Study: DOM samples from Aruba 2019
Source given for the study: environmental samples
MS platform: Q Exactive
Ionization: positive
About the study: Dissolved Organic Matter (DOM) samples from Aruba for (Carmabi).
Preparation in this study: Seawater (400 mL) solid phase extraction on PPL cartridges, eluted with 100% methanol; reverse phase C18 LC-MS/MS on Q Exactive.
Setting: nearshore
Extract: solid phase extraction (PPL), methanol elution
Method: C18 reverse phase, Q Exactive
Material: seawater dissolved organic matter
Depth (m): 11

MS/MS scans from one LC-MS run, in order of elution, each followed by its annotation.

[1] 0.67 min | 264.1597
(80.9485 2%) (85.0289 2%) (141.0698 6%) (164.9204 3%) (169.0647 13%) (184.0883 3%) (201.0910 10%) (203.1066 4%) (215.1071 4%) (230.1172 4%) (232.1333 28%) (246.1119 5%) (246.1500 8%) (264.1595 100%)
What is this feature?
The ion is C15H22NO3+. (p = 1.00).
Peak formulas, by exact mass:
  85.0289 = C4H5O2+ (loss of C11H17NO)
  141.0698 = C11H9+ (loss of C4H13NO3)
  169.0647 = C12H9O+ (loss of C3H13NO2)
  184.0883 = C13H12O+•
  201.0910 = C13H13O2+ (loss of C2H9NO)
  203.1066 = C13H15O2+ (loss of C2H7NO)
  215.1071 = C14H15O2+ (loss of CH7NO)
  230.1172 = C14H16NO2+ (loss of CH6O)
  232.1333 = C14H18NO2+ (loss of CH4O)
  246.1500 = C15H20NO2+ (loss of H2O)
  264.1595 = precursor

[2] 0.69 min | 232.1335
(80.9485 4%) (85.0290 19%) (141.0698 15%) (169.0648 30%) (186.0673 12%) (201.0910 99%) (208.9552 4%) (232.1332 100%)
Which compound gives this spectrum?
The ion is C14H18NO2+. (p = 1.00).
Peak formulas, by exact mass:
  85.0290 = C4H5O2+ (loss of C10H13N)
  141.0698 = C11H9+ (loss of C3H9NO2)
  169.0648 = C12H9O+ (loss of C2H9NO)
  186.0673 = C12H10O2+•
  201.0910 = C13H13O2+ (loss of CH5N)
  232.1332 = precursor

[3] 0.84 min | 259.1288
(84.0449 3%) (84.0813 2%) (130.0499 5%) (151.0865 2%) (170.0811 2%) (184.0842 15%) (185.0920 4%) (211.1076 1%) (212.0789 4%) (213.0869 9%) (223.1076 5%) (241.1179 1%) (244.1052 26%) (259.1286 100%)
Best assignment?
Ion C11H19N2O5+, likely [M+H]+ of C11H18N2O5; structure open. (p = 0.99).
Possible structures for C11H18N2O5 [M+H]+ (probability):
  aplysiapalythine C, CN=C1CC(O)(CO)CC(NCC(=O)O)=C1OC 29%
  COC1=C(NC=C(O)CO)CC(O)(CO)CC1=N (in silico) 6%
  not listed 65%
Peak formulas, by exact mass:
  84.0449 = C4H6NO+ (loss of C7H13NO4)
  84.0813 = C5H10N+ (loss of C6H9NO5)
  130.0499 = C5H8NO3+ (loss of C6H11NO2)
  151.0865 = C8H11N2O+ (loss of C3H8O4)
  170.0811 = C8H12NO3+ (loss of C3H7NO2)
  184.0842 = C8H12N2O3+•
  185.0920 = C8H13N2O3+ (loss of C3H6O2)
  211.1076 = C10H15N2O3+ (loss of CH4O2)
  212.0789 = C9H12N2O4+•
  213.0869 = C9H13N2O4+ (loss of C2H6O)
  223.1076 = C11H15N2O3+ (loss of 2 H2O)
  241.1179 = C11H17N2O4+ (loss of H2O)
  244.1052 = C10H16N2O5+•
  259.1286 = precursor

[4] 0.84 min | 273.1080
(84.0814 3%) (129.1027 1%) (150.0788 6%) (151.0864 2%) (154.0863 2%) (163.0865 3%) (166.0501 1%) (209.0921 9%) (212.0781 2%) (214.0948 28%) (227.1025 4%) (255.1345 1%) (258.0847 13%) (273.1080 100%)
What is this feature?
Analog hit: palythine | COC1C(=N)CC(O)(CO)CC1=NCC(=O)O | [M+H]+ | delta +27.9949 | +CO. Likely C11H16N2O6, observed as [M+H]+. The formula is firmer than the structure.
Peak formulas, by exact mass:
  150.0788 = C8H10N2O+•
  151.0864 = C8H11N2O+ (loss of C3H6O5)
  163.0865 = C9H11N2O+ (loss of C2H6O5)
  166.0501 = C8H8NO3+ (loss of C3H9NO3)
  209.0921 = C10H13N2O3+ (loss of CH2O2 + H2O)
  214.0948 = C9H14N2O4+•
  227.1025 = C10H15N2O4+ (loss of CH2O2)
  258.0847 = C10H14N2O6+•
  273.1080 = precursor

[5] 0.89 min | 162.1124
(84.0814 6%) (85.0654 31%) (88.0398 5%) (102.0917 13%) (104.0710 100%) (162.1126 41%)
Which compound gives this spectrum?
The ion is C7H16NO3+. (p = 0.99).
Peak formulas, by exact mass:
  84.0814 = C5H10N+ (loss of C2H6O3)
  85.0654 = C5H9O+ (loss of C2H7NO2)
  88.0398 = C3H6NO2+ (loss of C4H10O)
  102.0917 = C5H12NO+ (loss of C2H4O2)
  104.0710 = C4H10NO2+ (loss of C3H6O)
  162.1126 = precursor
